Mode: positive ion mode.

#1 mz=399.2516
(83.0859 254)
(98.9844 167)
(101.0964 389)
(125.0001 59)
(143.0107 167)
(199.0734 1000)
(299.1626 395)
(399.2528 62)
Peaks explained: 299.1626 C12H28O6P+, 199.0734 C6H16O5P+, 101.0964 C6H13O+, 83.0859 C6H11+. Neutral formula C18H39O7P ([M+H]+); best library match Tri(butoxyethyl)phosphate, SMILES CCCCOCCOP(=O)(OCCOCCCC)OCCOCCCC. A positional isomer or stereoisomer could give the same spectrum. Class: Organic phosphoric acids and derivatives. Retention 11.9 min.

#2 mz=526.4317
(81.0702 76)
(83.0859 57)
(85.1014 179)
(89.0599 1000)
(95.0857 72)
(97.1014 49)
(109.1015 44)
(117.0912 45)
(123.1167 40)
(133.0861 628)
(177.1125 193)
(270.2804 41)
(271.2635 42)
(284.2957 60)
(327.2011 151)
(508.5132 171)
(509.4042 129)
Fragments: 509.4042 C27H57O8+, 327.2011 C14H31O8+, 85.1014 C6H13+. Likely formula C27H56O8 ([M+NH4]+, ion C27H60NO8+). Class: Organooxygen compounds. Retention 12.0 min.
Chance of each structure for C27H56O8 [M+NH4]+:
  CCCCCCCCCCCCCOCCOCCOCCOCCOCCOCCOCCO (0.30)
  CC(C)CCCCCCCCCCOCCOCCOCCOCCOCCOCCOCCO (0.16)
  other (0.54)

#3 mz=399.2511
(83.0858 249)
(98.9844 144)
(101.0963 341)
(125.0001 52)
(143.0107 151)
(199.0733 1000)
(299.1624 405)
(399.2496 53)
Peaks explained: 299.1624 C12H28O6P+, 199.0733 C6H16O5P+, 143.0107 C2H8O5P+, 101.0963 C6H13O+, 98.9844 H4O4P+, 83.0858 C6H11+. Putatively Tri(butoxyethyl)phosphate (C18H39O7P, [M+H]+): CCCCOCCOP(=O)(OCCOCCCC)OCCOCCCC. (Organic acids and derivatives / Organic phosphoric acids and derivatives). Retention 12.1 min.

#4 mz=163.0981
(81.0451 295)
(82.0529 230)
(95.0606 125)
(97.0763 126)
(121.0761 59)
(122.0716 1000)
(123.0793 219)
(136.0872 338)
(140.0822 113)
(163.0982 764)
Peaks explained: 136.0872 C7H10N3+, 122.0716 C6H8N3+, 121.0761 C7H9N2+, 97.0763 C5H9N2+, 95.0606 C5H7N2+, 81.0451 C4H5N2+. The ion is C8H11N4+. Retention 11.9 min.

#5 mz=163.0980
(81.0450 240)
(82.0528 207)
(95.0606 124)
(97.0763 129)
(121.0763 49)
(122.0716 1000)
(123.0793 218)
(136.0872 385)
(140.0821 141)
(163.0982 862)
Fragments: 136.0872 C7H10N3+, 122.0716 C6H8N3+, 81.0450 C4H5N2+. The ion is C8H11N4+. Retention 12.1 min.

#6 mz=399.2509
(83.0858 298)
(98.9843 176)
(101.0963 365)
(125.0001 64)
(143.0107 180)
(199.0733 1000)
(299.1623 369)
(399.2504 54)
Fragments: 299.1623 C12H28O6P+, 199.0733 C6H16O5P+. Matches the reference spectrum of Tri(butoxyethyl)phosphate. Formula C18H39O7P, ion [M+H]+, structure CCCCOCCOP(=O)(OCCOCCCC)OCCOCCCC. Class: Organic phosphoric acids and derivatives. Retention 12.2 min.

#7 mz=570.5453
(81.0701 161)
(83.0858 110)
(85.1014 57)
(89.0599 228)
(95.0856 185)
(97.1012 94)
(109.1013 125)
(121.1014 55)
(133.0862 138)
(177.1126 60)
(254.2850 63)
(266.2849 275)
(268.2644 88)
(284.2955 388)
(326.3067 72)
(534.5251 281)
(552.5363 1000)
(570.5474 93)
Assigned ions: 552.5363 C35H70NO3+, 534.5251 C35H68NO2+, 284.2955 C18H38NO+, 266.2849 C18H36N+, 95.0856 C7H11+, 81.0701 C6H9+. Likely formula C35H71NO4 ([M+H]+, ion C35H72NO4+). Retention 12.1 min.

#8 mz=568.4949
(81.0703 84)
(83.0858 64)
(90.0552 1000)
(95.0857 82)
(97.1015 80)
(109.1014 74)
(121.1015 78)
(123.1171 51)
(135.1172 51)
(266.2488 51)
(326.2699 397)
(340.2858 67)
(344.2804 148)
Fragment formulas: 344.2804 C19H38NO4+, 326.2699 C19H36NO3+, 90.0552 C3H8NO2+, 81.0703 C6H9+. The ion is C34H66NO5+. Class: Carboxylic acids and derivatives. Retention 12.0 min.

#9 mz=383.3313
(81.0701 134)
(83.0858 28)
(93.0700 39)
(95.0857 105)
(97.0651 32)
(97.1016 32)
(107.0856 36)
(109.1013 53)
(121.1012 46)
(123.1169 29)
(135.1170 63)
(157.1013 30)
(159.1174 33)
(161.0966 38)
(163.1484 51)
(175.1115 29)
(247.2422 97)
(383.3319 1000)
Fragments: 247.2422 C18H31+, 135.1170 C10H15+, 95.0857 C7H11+, 81.0701 C6H9+. [M+H]+ of C27H42O; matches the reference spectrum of CC(C)CCCC(C)C1CCC2C3=CC=C4CC(=O)CCC4(C)C3CCC21C. Alternative with the same formula: Cholest-4,6-Dien-3-One (CC(C)CCCC(C)C1CCC2C3C=CC4=CC(=O)CCC4(C)C3CCC12C). Retention 12.0 min.

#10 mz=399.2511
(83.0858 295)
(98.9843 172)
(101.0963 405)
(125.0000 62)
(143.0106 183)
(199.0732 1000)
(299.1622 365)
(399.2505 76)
Assigned ions: 199.0732 C6H16O5P+, 101.0963 C6H13O+. Putatively Tri(butoxyethyl)phosphate (C18H39O7P, [M+H]+): CCCCOCCOP(=O)(OCCOCCCC)OCCOCCCC. Compound class: Organic acids and derivatives > Organic phosphoric acids and derivatives. Retention 12.0 min.

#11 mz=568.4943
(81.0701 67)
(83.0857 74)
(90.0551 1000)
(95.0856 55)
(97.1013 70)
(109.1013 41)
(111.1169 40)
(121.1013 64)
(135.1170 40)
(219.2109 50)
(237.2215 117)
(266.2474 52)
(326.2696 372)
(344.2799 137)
The ion is C34H66NO5+. Class: Carboxylic acids and derivatives. Retention 12.2 min.

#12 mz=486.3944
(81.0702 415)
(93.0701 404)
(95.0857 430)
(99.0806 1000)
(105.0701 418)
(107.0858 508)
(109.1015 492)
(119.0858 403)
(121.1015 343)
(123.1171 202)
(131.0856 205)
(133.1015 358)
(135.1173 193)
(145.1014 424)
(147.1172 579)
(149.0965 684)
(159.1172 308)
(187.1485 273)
Main product ions: 149.0965 C10H13O+, 147.1172 C11H15+, 99.0806 C6H11O+. The ion is C31H52NO3+. Class: Prenol lipids. Retention 12.1 min.

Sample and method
Source given for the study: environmental samples
Mass spectrometer: Q Exactive
Preparation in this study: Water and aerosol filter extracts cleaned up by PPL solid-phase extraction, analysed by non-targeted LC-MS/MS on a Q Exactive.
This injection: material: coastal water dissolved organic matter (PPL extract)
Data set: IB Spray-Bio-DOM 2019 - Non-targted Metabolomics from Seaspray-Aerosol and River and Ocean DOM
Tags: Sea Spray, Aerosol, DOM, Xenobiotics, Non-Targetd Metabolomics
